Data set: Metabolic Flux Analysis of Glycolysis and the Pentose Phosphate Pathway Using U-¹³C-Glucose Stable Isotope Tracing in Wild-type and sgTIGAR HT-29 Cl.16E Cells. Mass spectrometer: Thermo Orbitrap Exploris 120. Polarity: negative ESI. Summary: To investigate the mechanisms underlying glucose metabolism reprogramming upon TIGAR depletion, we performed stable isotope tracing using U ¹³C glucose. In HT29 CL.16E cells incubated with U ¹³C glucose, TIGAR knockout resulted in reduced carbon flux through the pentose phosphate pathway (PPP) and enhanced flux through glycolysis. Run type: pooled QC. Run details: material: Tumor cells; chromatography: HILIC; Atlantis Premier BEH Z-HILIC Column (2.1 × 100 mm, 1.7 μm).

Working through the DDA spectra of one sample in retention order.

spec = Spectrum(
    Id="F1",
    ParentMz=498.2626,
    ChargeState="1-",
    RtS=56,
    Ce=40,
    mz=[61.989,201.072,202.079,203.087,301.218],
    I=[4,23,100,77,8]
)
Ion C25H41NO7P-; neutral C25H42NO7P, RDBE 6; structure open.
Annotated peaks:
  301.218: C20H29O2-

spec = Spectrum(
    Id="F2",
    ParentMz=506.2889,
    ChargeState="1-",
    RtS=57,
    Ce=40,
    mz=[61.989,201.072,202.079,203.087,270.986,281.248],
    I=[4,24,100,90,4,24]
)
Likely formula C24H46NO8P ([M-H]-, ion C24H45NO8P-). Class: Glycerophospholipids.
Chance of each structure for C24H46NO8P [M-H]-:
  CCCCCCCCC=CCCCCCCCC(=O)OCC(COP(=O)(O)OCCN)OC=O (in silico): 0.09
  CCCCCCCCC=CCCCCCCCC(=O)OC(COC=O)COP(=O)(O)OCCN (in silico): 0.08
  not listed: 0.83
Annotated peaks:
  281.248: C18H33O2-

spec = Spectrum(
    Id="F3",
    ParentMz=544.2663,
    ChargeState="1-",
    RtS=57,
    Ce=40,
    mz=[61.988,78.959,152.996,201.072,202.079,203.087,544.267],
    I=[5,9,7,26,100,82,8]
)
Ion formula C24H44NNaO9P-; adduct and structure open. Class: Glycerophospholipids. This ion alone may not settle the call.
Annotated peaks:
  544.267: C24H44NNaO9P- (precursor)
  78.959: O3P-

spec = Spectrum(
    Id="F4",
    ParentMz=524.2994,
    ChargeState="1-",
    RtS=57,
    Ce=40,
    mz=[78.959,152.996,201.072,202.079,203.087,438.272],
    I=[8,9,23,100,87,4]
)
Best ion formula, uncertain: C24H47NO9P-. This ion alone may not settle the call.
Annotated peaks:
  152.996: C3H6O5P-
  78.959: O3P-

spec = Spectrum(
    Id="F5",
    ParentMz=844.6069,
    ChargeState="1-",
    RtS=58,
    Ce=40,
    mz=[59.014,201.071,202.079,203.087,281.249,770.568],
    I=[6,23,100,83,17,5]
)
[M+CH3COO]- of PC 36:2, C44H84NO8P.
Annotated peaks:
  281.249: C18H33O2-
  59.014: C2H3O2-

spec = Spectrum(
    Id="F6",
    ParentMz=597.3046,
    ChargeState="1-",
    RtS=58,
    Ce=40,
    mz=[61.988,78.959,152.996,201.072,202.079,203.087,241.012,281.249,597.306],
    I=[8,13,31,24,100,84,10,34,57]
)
Lipid: LPI 18:1 (C27H51O12P, [M-H]-).
Annotated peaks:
  597.306: C27H50O12P- (precursor)
  281.249: C18H33O2-
  241.012: C6H10O8P-
  152.996: C3H6O5P-
  78.959: O3P-

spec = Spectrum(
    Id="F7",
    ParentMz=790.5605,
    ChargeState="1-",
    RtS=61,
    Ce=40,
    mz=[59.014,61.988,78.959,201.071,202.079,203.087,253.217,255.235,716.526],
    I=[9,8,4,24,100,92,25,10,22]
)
[M+CH3COO]- of PC 32:1, C40H78NO8P.
Annotated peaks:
  716.526: C39H75NO8P- (loss of C3H6O2)
  253.217: C16H29O2-
  78.959: O3P-
  59.014: C2H3O2-

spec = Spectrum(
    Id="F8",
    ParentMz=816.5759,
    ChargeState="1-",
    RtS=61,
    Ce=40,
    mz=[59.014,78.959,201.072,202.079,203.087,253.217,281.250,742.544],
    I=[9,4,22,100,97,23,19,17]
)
Likely formula C42H80NO8P ([M+CH3COO]-, ion C44H83NO10P-). Class: Glycerophospholipids.
Annotated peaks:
  281.250: C18H33O2-
  253.217: C16H29O2-
  78.959: O3P-
  59.014: C2H3O2-

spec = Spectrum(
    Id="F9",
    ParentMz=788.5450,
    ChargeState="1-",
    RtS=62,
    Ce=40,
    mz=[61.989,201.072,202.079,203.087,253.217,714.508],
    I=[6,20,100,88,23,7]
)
PC 16:1_16:1, C40H76NO8P, [M+CH3COO]-; phosphatidylcholine by its class-specific fragments.
Annotated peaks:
  714.508: C39H73NO8P- (loss of C3H6O2)
  253.217: C16H29O2-

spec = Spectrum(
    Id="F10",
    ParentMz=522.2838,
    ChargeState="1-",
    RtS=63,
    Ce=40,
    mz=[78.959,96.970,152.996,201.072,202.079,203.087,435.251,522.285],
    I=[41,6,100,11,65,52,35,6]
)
[M-H]- of LPS 18:1, C24H46NO9P.
Annotated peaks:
  522.285: C24H45NO9P- (precursor)
  435.251: C21H40O7P- (loss of C3H5NO2)
  152.996: C3H6O5P-
  96.970: H2O4P-
  78.959: O3P-

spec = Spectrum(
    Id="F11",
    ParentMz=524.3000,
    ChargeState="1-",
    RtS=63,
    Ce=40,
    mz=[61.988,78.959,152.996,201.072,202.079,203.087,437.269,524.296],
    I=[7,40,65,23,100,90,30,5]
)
Ion formula C24H47NO9P-; adduct and structure open.
Annotated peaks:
  524.296: C24H47NO9P- (precursor)
  437.269: C21H42O7P- (loss of C3H5NO2)
  152.996: C3H6O5P-
  78.959: O3P-

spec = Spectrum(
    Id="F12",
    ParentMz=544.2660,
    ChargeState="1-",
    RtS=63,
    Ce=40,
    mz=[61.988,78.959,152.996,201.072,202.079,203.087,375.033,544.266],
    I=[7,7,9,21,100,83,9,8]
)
Ion formula C24H44NNaO9P-; adduct and structure open. This ion alone may not settle the call.
Annotated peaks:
  544.266: C24H44NNaO9P- (precursor)
  78.959: O3P-
